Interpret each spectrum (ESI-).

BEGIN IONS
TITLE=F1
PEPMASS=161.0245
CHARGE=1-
115.0786 1
117.0348 21 C8H5O- loss of CO2
123.9021 3
125.8997 1
161.0247 100 C9H5O3- (precursor)
END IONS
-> Likely formula C9H6O3 ([M-H]-, ion C9H5O3-). Class: Coumarins and derivatives. Retention time: 2.1 min.
Ranked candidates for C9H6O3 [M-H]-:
  4-Hydroxycoumarin, O=c1cc(O)c2ccccc2o1: 0.39
  none of these: 0.61

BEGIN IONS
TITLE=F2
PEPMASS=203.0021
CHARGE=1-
79.9571 20
80.9650 6 HO3S-
123.0453 100 C7H7O2- loss of SO3
203.0023 62 C7H7O5S- (precursor)
END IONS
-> Likely formula C7H8O5S ([M-H]-, ion C7H7O5S-). Class: Organic sulfuric acids and derivatives. Retention time: 2.2 min.

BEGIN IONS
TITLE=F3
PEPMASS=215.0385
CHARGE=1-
79.9572 32
135.0454 10 C8H7O2- loss of CH4O2S
135.0817 79 C9H11O- loss of SO3
215.0387 100 C9H11O4S- (precursor)
END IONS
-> Likely formula C9H12O4S ([M-H]-, ion C9H11O4S-). Class: Organic sulfuric acids and derivatives. Retention time: 2.2 min.
Ranked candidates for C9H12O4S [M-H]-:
  4-isopropylphenyl sulfate, CC(C)c1ccc(OS(=O)(=O)O)cc1: 0.13
  CC(C)c1cccc(OS(=O)(=O)O)c1 (in silico): 0.07
  none of these: 0.80

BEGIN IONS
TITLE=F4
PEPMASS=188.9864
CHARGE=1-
79.9571 11
81.9529 12
82.9608 4
107.0503 44
109.0295 100 C6H5O2- loss of SO3
188.9866 65 C6H5O5S- (precursor)
END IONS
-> Likely formula C6H6O5S ([M-H]-, ion C6H5O5S-). Retention time: 2.3 min.
Ranked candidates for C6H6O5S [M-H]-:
  Pyrocatechol sulfate, O=S(=O)(O)Oc1ccccc1O: 0.45
  Quinol sulfate, O=S(=O)(O)Oc1ccc(O)cc1: 0.05
  2,6-dioxocyclohex-3-ene-1-sulfonic acid, O=C1C=CCC(=O)C1S(=O)(=O)O: 0.03
  none of these: 0.47

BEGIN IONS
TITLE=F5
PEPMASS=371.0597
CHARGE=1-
79.9571 100
93.0346 8 C6H5O-
277.0177 4
END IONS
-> Likely formula C19H16O6S ([M-H]-, ion C19H15O6S-). Retention time: 2.3 min.
Ranked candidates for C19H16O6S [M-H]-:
  2-[hydroxy-bis(4-hydroxyphenyl)methyl]benzenesulfonic acid, O=S(=O)(O)c1ccccc1C(O)(c1ccc(O)cc1)c1ccc(O)cc1: 0.29
  O=S(=O)(O)C(Oc1ccccc1)(Oc1ccccc1)Oc1ccccc1 (in silico): 0.07
  none of these: 0.64

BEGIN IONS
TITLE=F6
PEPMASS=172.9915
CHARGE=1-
79.9571 10
93.0345 50 C6H5O- from *Oc1ccccc1
172.9916 100 C6H5O4S- (precursor)
END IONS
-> C6H6O4S, seen as [M-H]-; assigned to Phenylsulfate, O=S(=O)(O)Oc1ccccc1. Class: Organic sulfuric acids and derivatives. Retention time: 2.3 min.
Ranked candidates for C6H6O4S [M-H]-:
  Phenylsulfate, O=S(=O)(O)Oc1ccccc1: 0.91
  none of these: 0.09

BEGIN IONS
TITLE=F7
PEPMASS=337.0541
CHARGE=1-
79.9571 2
80.9650 1 HO3S-
96.9600 2 HO4S-
155.9889 1 C6H4O3S-•
273.0917 1 C19H13O2- loss of O2S
293.1512 1
337.0544 100 C19H13O4S- (precursor)
END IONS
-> Formula only (level 4): C19H14O4S, [M-H]-. Retention time: 2.3 min.

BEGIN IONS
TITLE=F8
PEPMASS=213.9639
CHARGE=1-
100.0769 6
134.0071 49 C7H4NS- loss of SO3
150.0021 12 C7H4NOS- loss of O2S
170.0826 5
213.9640 100 C7H4NO3S2- (precursor)
END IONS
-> Likely formula C7H5NO3S2 ([M-H]-, ion C7H4NO3S2-). Retention time: 2.4 min.
Ranked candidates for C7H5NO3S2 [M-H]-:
  2-Benzothiazolesulfonic acid, O=S(=O)(O)c1nc2ccccc2s1: 0.49
  none of these: 0.51

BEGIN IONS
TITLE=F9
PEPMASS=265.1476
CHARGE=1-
96.9601 41 HO4S-
99.0452 2 C5H7O2-
265.1479 100 C12H25O4S- (precursor)
END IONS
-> Likely formula C12H26O4S ([M-H]-, ion C12H25O4S-). Class: Organic sulfuric acids and derivatives. Retention time: 2.4 min.
Ranked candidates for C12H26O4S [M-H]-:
  Dodecyl sulfate, CCCCCCCCCCCCOS(=O)(=O)O: 0.30
  10-methylundecyl hydrogen sulfate, CC(C)CCCCCCCCCOS(=O)(=O)O: 0.05
  2-methylundecyl hydrogen sulfate, CCCCCCCCCC(C)COS(=O)(=O)O: 0.04
  7-methylundecyl hydrogen sulfate, CCCCC(C)CCCCCCOS(=O)(=O)O: 0.04
  none of these: 0.57

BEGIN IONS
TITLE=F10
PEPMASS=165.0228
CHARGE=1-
95.9522 4
96.9601 100 HO4S- loss of C5H8
165.0229 85 C5H9O4S- (precursor)
END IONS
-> Likely formula C5H10O4S ([M-H]-, ion C5H9O4S-). Class: Organic sulfuric acids and derivatives. Retention time: 2.5 min.
Ranked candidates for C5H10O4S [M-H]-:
  [(3-methylbut-2-en-1-yl)oxy]sulfonic acid, CC(C)=CCOS(=O)(=O)O: 0.16
  pent-2-enyl hydrogen sulfate, CCC=CCOS(=O)(=O)O (in silico): 0.03
  none of these: 0.81

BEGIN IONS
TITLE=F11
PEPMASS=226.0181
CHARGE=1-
79.9571 48
80.9650 12 HO3S-
146.0613 76 C9H8NO- loss of SO3
226.0182 100 C9H8NO4S- (precursor)
END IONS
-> Likely formula C9H9NO4S ([M-H]-, ion C9H8NO4S-). Class: Organic sulfuric acids and derivatives. Retention time: 2.5 min.
Ranked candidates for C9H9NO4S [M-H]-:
  (3-methyl-1H-indol-5-yl) hydrogen sulfate, Cc1c[nH]c2ccc(OS(=O)(=O)O)cc12: 0.08
  Cn1cc(OS(=O)(=O)O)c2ccccc21 (in silico): 0.03
  none of these: 0.89

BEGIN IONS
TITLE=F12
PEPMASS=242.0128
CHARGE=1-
79.9571 70
80.9650 10 HO3S-
147.0326 21 C8H5NO2-•
162.0562 100 C9H8NO2- loss of SO3
226.9895 5
242.0130 65 C9H8NO5S- (precursor)
END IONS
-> Likely formula C9H9NO5S ([M-H]-, ion C9H8NO5S-). Class: Organic sulfuric acids and derivatives. Retention time: 2.6 min.
Ranked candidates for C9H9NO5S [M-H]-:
  (6-methoxy-1H-indol-5-yl) hydrogen sulfate, COc1cc2[nH]ccc2cc1OS(=O)(=O)O: 0.19
  Cn1ccc2cc(OS(=O)(=O)O)c(O)cc21 (in silico): 0.07
  none of these: 0.74

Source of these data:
Source: Mus musculus
Instrument: Thermo Exactive Plus Orbitrap
Study design: Mouse bone marrow-derived macrophages were stimulated with LPS, cystine starvation, or both to study a lytic cell death driven by innate immune signaling and metabolic disruption. Polar metabolites were profiled by untargeted HILIC LC-MS in positive and negative modes.
Run details: time: 9 h; treatment: LPS; genotype: wild type; material: bone marrow-derived macrophages; method: HILIC, negative mode
Study: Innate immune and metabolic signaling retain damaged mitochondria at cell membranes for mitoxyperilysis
